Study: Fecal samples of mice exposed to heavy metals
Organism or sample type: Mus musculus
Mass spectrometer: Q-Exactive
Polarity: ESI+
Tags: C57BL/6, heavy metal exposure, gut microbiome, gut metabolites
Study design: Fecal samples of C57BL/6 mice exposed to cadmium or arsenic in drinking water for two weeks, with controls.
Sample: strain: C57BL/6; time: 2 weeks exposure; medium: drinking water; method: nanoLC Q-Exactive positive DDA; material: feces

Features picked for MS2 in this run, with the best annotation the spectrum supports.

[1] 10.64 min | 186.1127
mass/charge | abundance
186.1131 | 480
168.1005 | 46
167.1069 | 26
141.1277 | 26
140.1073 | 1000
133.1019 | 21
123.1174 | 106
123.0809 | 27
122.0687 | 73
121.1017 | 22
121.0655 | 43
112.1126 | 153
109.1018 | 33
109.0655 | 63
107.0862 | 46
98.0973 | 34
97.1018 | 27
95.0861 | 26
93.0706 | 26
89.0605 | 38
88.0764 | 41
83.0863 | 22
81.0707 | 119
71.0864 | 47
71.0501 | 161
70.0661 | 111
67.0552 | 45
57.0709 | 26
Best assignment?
Ion formula C9H16NO3+; adduct and structure open.
Peak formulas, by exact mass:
  186.1131: C9H16NO3+ (precursor)
  140.1073: C8H14NO+
  121.0655: C8H9O+
  112.1126: C7H14N+
  109.0655: C7H9O+
  107.0862: C8H11+
  88.0764: C4H10NO+
  81.0707: C6H9+
  71.0864: C5H11+
  71.0501: C4H7O+
  70.0661: C4H8N+
  67.0552: C5H7+

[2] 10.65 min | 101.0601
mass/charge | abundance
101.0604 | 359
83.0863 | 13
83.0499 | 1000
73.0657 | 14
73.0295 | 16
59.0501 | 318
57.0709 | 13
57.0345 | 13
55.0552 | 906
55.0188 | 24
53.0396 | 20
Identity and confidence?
Ion C5H9O2+, likely [M+H]+ of C5H8O2; structure open. Class: Lactones.
Ranked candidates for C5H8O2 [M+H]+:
  5-valerolactone, O=C1CCCCO1 (0.48)
  pent-2-enoic acid, CCC=CC(=O)O (0.09)
  4-ethyloxetan-2-one, CCC1CC(=O)O1 (0.05)
  not listed (0.38)
Peak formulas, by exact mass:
  101.0604: C5H9O2+ (precursor)
  83.0499: C5H7O+
  59.0501: C3H7O+
  55.0552: C4H7+

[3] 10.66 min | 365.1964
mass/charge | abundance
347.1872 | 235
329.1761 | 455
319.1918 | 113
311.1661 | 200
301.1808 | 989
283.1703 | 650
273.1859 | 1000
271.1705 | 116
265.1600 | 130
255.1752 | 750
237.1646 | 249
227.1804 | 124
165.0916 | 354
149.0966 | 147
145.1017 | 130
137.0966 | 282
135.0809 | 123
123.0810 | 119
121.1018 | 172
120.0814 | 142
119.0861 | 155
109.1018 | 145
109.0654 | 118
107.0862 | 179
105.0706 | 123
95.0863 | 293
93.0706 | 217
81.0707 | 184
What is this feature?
Formula C20H28O6 ([M+H]+), rings plus double bonds: 7. No structure assigned.
Peak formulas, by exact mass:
  347.1872: C20H27O5+
  329.1761: C20H25O4+
  319.1918: C19H27O4+
  311.1661: C20H23O3+
  301.1808: C19H25O3+
  283.1703: C19H23O2+
  273.1859: C18H25O2+
  271.1705: C18H23O2+
  265.1600: C19H21O+
  255.1752: C18H23O+
  237.1646: C18H21+
  227.1804: C17H23+
  165.0916: C10H13O2+
  149.0966: C10H13O+
  145.1017: C11H13+
  137.0966: C9H13O+
  135.0809: C9H11O+
  123.0810: C8H11O+
  121.1018: C9H13+
  119.0861: C9H11+
  109.1018: C8H13+
  109.0654: C7H9O+
  107.0862: C8H11+
  105.0706: C8H9+
  95.0863: C7H11+
  93.0706: C7H9+
  81.0707: C6H9+

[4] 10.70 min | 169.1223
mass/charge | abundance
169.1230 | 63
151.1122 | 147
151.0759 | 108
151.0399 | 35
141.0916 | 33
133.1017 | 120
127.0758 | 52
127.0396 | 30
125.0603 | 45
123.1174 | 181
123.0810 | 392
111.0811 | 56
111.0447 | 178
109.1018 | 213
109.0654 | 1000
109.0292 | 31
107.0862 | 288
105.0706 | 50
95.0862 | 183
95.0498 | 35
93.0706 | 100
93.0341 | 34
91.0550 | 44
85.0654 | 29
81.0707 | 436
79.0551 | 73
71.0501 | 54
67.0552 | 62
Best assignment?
Ion formula C10H17O2+; adduct and structure open.
Peak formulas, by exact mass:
  169.1230: C10H17O2+ (precursor)
  151.1122: C10H15O+
  133.1017: C10H13+
  127.0758: C7H11O2+
  125.0603: C7H9O2+
  123.1174: C9H15+
  123.0810: C8H11O+
  111.0811: C7H11O+
  111.0447: C6H7O2+
  109.1018: C8H13+
  109.0654: C7H9O+
  107.0862: C8H11+
  105.0706: C8H9+
  95.0862: C7H11+
  93.0706: C7H9+
  91.0550: C7H7+
  81.0707: C6H9+
  79.0551: C6H7+
  71.0501: C4H7O+
  67.0552: C5H7+

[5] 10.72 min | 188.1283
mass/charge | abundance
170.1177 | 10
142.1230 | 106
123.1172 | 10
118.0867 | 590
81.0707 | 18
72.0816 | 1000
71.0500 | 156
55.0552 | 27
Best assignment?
Ion C9H18NO3+, likely [M+H]+ of C9H17NO3; structure open. Class: Carboxylic acids and derivatives.
Ranked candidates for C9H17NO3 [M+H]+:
  2-(butanoylamino)pentanoic acid, CCCC(=O)NC(CCC)C(=O)O (0.06)
  3-methyl-2-(2-methylpropanoylamino)butanoic acid, CC(C)C(=O)NC(C(=O)O)C(C)C (0.06)
  Val-C4:0, CCCC(=O)NC(C(=O)O)C(C)C (in silico) (0.04)
  not listed (0.84)
Peak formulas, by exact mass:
  142.1230: C8H16NO+
  118.0867: C5H12NO2+
  72.0816: C4H10N+
  71.0500: C4H7O+
